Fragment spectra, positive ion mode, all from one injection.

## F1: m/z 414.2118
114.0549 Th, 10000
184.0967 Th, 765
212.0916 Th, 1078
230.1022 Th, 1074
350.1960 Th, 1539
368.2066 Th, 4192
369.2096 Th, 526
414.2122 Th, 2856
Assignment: Tentative composition C20H32NO8+. Retention time: 3.6 min.
Peak formulas, by exact mass: 114.0549 = C5H8NO2+; 184.0967 = C9H14NO3+; 212.0916 = C10H14NO4+; 230.1022 = C10H16NO5+ loss of C10H16O3; 350.1960 = C19H28NO5+ loss of CH2O2 + H2O; 368.2066 = C19H30NO6+ loss of CH2O2; 414.2122 = C20H32NO8+ precursor

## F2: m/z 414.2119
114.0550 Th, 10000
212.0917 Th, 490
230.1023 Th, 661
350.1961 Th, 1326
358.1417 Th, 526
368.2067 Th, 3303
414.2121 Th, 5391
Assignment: Tentative composition C20H32NO8+. Retention time: 3.7 min.
Peak formulas, by exact mass: 114.0550 = C5H8NO2+; 212.0917 = C10H14NO4+; 230.1023 = C10H16NO5+ loss of C10H16O3; 350.1961 = C19H28NO5+ loss of CH2O2 + H2O; 368.2067 = C19H30NO6+ loss of CH2O2; 414.2121 = C20H32NO8+ precursor

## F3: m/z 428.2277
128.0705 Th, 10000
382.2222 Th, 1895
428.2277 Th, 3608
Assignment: Level 4: C21H34NO8+. Retention time: 3.8 min.
Peak formulas, by exact mass: 128.0705 = C6H10NO2+; 382.2222 = C20H32NO6+ loss of CH2O2; 428.2277 = C21H34NO8+ precursor

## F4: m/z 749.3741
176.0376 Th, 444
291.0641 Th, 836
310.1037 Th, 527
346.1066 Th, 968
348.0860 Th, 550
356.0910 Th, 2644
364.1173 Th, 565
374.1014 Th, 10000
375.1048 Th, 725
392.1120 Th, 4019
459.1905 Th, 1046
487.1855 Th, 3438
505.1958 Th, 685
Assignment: Not annotated. Retention time: 3.8 min.

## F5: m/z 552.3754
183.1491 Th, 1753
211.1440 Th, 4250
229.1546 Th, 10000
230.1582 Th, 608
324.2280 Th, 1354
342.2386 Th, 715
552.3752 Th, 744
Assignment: Ion C28H50N5O6+, likely [M+H]+ of C28H49N5O6; structure open. Class: Carboxylic acids and derivatives. Retention time: 3.9 min.
Chance of each structure for C28H49N5O6 [M+H]+: CC(C)CC(N)C(=O)N1CCCC1C(=O)NC(CC(C)C)C(=O)N1CCCC1C(=O)NC(CC(C)C)C(=O)O 0.33; CCC(C)C(N)C(=O)N1CCCC1C(=O)NC(C(=O)N1CCCC1C(=O)NC(C(=O)O)C(C)CC)C(C)CC (in silico) 0.10; none of these 0.57
Peak formulas, by exact mass: 183.1491 = C10H19N2O+; 211.1440 = C11H19N2O2+; 229.1546 = C11H21N2O3+; 324.2280 = C17H30N3O3+; 342.2386 = C17H32N3O4+; 552.3752 = C28H50N5O6+ precursor

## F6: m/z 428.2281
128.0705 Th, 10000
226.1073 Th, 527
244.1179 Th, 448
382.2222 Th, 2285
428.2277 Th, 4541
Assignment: The ion is best explained as C21H34NO8+. Retention time: 3.9 min.
Peak formulas, by exact mass: 128.0705 = C6H10NO2+; 226.1073 = C11H16NO4+; 244.1179 = C11H18NO5+ loss of C10H16O3; 382.2222 = C20H32NO6+ loss of CH2O2; 428.2277 = C21H34NO8+ precursor

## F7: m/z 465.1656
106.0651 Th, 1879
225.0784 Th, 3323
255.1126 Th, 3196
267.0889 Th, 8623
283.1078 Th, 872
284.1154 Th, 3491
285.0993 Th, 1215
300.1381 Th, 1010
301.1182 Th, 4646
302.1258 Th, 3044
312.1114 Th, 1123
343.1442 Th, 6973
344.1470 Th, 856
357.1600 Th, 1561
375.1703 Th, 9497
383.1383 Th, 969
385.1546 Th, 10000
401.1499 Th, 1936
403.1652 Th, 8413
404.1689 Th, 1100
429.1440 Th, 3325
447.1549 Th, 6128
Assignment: Ion C25H25N2O7+, likely [M+H]+ of C25H24N2O7; structure open. Retention time: 4.0 min.
Peak formulas, by exact mass: 106.0651 = C7H8N+; 225.0784 = C14H11NO2+•; 255.1126 = C15H15N2O2+; 267.0889 = C16H13NO3+•; 283.1078 = C16H15N2O3+ loss of C9H10O4; 284.1154 = C16H16N2O3+•; 285.0993 = C16H15NO4+•; 300.1381 = C21H18NO+ loss of C4H7NO6; 301.1182 = C16H17N2O4+ loss of C9H8O3; 302.1258 = C16H18N2O4+•; 312.1114 = C17H16N2O4+•; 343.1442 = C22H19N2O2+ loss of C3H6O5; 357.1600 = C23H21N2O2+ loss of C2H4O5; 375.1703 = C23H23N2O3+ loss of C2H2O4; 383.1383 = C24H19N2O3+ loss of CH6O4; 385.1546 = C24H21N2O3+ loss of CH4O4; 401.1499 = C24H21N2O4+ loss of CH2O2 + H2O; 403.1652 = C24H23N2O4+ loss of CH2O3; 429.1440 = C25H21N2O5+ loss of 2 H2O; 447.1549 = C25H23N2O6+ loss of H2O

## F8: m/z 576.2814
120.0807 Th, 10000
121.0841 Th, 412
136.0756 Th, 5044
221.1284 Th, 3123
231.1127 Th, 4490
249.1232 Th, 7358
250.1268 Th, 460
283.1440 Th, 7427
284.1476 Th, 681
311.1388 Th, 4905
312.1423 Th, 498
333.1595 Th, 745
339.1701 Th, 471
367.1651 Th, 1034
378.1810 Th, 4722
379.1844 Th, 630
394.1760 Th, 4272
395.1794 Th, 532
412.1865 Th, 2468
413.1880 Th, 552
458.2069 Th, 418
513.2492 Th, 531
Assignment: Ion C31H38N5O6+, likely [M+NH4]+ of C31H34N4O6; structure open. Class: Carboxylic acids and derivatives. Retention time: 4.4 min.
Peak formulas, by exact mass: 120.0807 = C8H10N+; 136.0756 = C8H10NO+; 221.1284 = C12H17N2O2+; 231.1127 = C13H15N2O2+; 249.1232 = C13H17N2O3+; 283.1440 = C17H19N2O2+; 311.1388 = C18H19N2O3+; 333.1595 = C21H21N2O2+; 339.1701 = C20H23N2O3+; 367.1651 = C21H23N2O4+; 378.1810 = C22H24N3O3+ loss of C9H14N2O3; 394.1760 = C22H24N3O4+ loss of C9H14N2O2; 412.1865 = C22H26N3O5+ loss of C9H12N2O; 458.2069 = C27H28N3O4+ loss of C4H10N2O2; 513.2492 = C30H33N4O4+ loss of CH5NO2

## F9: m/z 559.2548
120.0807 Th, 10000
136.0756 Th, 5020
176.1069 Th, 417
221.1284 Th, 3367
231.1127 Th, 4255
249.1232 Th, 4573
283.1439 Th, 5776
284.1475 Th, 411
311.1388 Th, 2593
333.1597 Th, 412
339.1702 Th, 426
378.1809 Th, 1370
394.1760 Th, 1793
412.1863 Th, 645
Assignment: Ion C31H35N4O6+, likely [M+H]+ of C31H34N4O6; structure open. Class: Carboxylic acids and derivatives. Retention time: 4.4 min.
Peak formulas, by exact mass: 120.0807 = C8H10N+; 136.0756 = C8H10NO+; 176.1069 = C11H14NO+; 221.1284 = C12H17N2O2+; 231.1127 = C13H15N2O2+; 249.1232 = C13H17N2O3+; 283.1439 = C17H19N2O2+; 311.1388 = C18H19N2O3+; 333.1597 = C21H21N2O2+; 339.1702 = C20H23N2O3+; 378.1809 = C22H24N3O3+ loss of C9H11NO3; 394.1760 = C22H24N3O4+ loss of C9H11NO2; 412.1863 = C22H26N3O5+ loss of C9H9NO

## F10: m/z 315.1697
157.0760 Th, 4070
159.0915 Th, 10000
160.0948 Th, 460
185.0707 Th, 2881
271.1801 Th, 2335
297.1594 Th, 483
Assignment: Ion C18H23N2O3+, likely [M+H]+ of C18H22N2O3; structure open. Retention time: 5.2 min.
Peak formulas, by exact mass: 157.0760 = C10H9N2+ loss of C8H14O3; 159.0915 = C10H11N2+ loss of C8H12O3; 185.0707 = C11H9N2O+ loss of C7H14O2; 271.1801 = C17H23N2O+ loss of CO2; 297.1594 = C18H21N2O2+ loss of H2O

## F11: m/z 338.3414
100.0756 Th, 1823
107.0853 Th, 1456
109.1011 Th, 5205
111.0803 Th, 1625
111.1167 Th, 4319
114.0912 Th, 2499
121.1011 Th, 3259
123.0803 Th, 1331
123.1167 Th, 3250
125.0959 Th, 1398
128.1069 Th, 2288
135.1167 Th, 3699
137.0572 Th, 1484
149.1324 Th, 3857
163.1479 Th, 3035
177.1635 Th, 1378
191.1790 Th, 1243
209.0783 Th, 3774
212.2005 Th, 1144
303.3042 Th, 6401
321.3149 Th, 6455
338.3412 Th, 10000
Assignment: Level 3: C22H43NO | [M+H]+ | FA 22:1 amide or isomer. Compound class: fatty acid amide. Retention time: 8.5 min.
Peak formulas, by exact mass: 100.0756 = C5H10NO+; 107.0853 = C8H11+; 109.1011 = C8H13+; 111.1167 = C8H15+; 114.0912 = C6H12NO+; 121.1011 = C9H13+; 123.1167 = C9H15+; 125.0959 = C8H13O+; 128.1069 = C7H14NO+; 135.1167 = C10H15+; 149.1324 = C11H17+ loss of C11H27NO; 163.1479 = C12H19+ loss of C10H25NO; 177.1635 = C13H21+ loss of C9H23NO; 212.2005 = C13H26NO+ loss of C9H18; 303.3042 = C22H39+ loss of H2O + NH3; 321.3149 = C22H41O+ loss of NH3; 338.3412 = C22H44NO+ precursor

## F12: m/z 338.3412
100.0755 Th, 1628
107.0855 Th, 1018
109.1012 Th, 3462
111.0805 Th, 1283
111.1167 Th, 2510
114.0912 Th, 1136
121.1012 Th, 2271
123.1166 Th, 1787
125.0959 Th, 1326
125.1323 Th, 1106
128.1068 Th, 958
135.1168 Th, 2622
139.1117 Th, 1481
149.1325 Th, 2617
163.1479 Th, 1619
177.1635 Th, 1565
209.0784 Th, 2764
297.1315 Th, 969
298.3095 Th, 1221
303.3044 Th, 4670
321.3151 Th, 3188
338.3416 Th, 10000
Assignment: Tentative: FA 22:1 amide (C22H43NO, [M+H]+). Retention time: 8.5 min.
Peak formulas, by exact mass: 100.0755 = C5H10NO+; 107.0855 = C8H11+; 109.1012 = C8H13+; 111.1167 = C8H15+; 114.0912 = C6H12NO+; 121.1012 = C9H13+; 123.1166 = C9H15+; 125.0959 = C8H13O+; 128.1068 = C7H14NO+; 135.1168 = C10H15+; 139.1117 = C9H15O+ loss of C13H29N; 149.1325 = C11H17+ loss of C11H27NO; 163.1479 = C12H19+ loss of C10H25NO; 177.1635 = C13H21+ loss of C9H23NO; 303.3044 = C22H39+ loss of H2O + NH3; 321.3151 = C22H41O+ loss of NH3; 338.3416 = C22H44NO+ precursor

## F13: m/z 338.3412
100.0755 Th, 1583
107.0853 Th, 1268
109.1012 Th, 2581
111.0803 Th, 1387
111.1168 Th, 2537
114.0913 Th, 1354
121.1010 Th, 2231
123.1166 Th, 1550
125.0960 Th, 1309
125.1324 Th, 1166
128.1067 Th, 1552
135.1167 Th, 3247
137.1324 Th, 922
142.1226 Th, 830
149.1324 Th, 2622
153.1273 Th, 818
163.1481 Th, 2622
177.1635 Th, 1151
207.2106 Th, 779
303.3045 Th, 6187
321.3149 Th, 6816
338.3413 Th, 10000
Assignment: Level 3: C22H43NO | [M+H]+ | FA 22:1 amide or isomer. Class: fatty acid amide. Retention time: 8.9 min.
Peak formulas, by exact mass: 109.1012 = C8H13+; 111.1168 = C8H15+; 114.0913 = C6H12NO+; 121.1010 = C9H13+; 123.1166 = C9H15+; 125.1324 = C9H17+; 128.1067 = C7H14NO+; 135.1167 = C10H15+; 137.1324 = C10H17+; 142.1226 = C8H16NO+ loss of C14H28; 149.1324 = C11H17+ loss of C11H27NO; 153.1273 = C10H17O+ loss of C12H27N; 163.1481 = C12H19+ loss of C10H25NO; 177.1635 = C13H21+ loss of C9H23NO; 207.2106 = C15H27+ loss of C7H17NO; 303.3045 = C22H39+ loss of H2O + NH3; 321.3149 = C22H41O+ loss of NH3; 338.3413 = C22H44NO+ precursor

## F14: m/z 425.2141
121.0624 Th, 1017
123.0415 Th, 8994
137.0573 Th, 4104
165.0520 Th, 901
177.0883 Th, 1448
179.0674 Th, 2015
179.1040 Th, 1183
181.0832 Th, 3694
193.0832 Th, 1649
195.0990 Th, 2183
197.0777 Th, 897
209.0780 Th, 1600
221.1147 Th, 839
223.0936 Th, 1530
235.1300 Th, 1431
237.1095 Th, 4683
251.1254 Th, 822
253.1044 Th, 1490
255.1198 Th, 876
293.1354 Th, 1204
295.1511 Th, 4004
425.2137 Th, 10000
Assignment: Ion C20H34NaO8+, likely [M+Na]+ of C20H34O8; structure open. Retention time: 10.5 min.
Peak formulas, by exact mass: 121.0624 = C6H10NaO+; 123.0415 = C5H8NaO2+; 137.0573 = C6H10NaO2+; 165.0520 = C7H10NaO3+; 177.0883 = C9H14NaO2+; 179.0674 = C8H12NaO3+; 179.1040 = C9H16NaO2+; 181.0832 = C8H14NaO3+; 193.0832 = C9H14NaO3+; 195.0990 = C9H16NaO3+; 197.0777 = C8H14NaO4+; 209.0780 = C9H14NaO4+; 221.1147 = C11H18NaO3+; 223.0936 = C10H16NaO4+; 235.1300 = C12H20NaO3+ loss of C8H14O5; 237.1095 = C11H18NaO4+ loss of C9H16O4; 251.1254 = C12H20NaO4+ loss of C8H14O4; 253.1044 = C11H18NaO5+ loss of C9H16O3; 255.1198 = C11H20NaO5+ loss of C9H14O3; 293.1354 = C14H22NaO5+ loss of C6H12O3; 295.1511 = C14H24NaO5+ loss of C6H10O3; 425.2137 = C20H34NaO8+ precursor

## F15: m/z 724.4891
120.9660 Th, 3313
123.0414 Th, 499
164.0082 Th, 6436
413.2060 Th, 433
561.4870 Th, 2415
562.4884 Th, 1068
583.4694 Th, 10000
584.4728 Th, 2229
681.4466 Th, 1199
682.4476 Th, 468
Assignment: Ion C38H72NNaO8P+, likely [M+Na]+ of C38H72NO8P; structure open. Class: Glycerophospholipids. Retention time: 10.7 min.
Peak formulas, by exact mass: 123.0414 = C5H8NaO2+; 164.0082 = C2H8NNaO4P+; 413.2060 = C19H35NaO6P+; 583.4694 = C36H64NaO4+ loss of C2H8NO4P; 681.4466 = C36H67NaO8P+ loss of C2H5N

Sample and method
Sample origin: Streptomyces sp.
Instrument: Q Exactive
Sample metadata: material: culture extract; medium: ISP-2 agar; time: 14 days; extract: methanol; method: C18 reversed phase, positive mode DDA, Q Exactive
Data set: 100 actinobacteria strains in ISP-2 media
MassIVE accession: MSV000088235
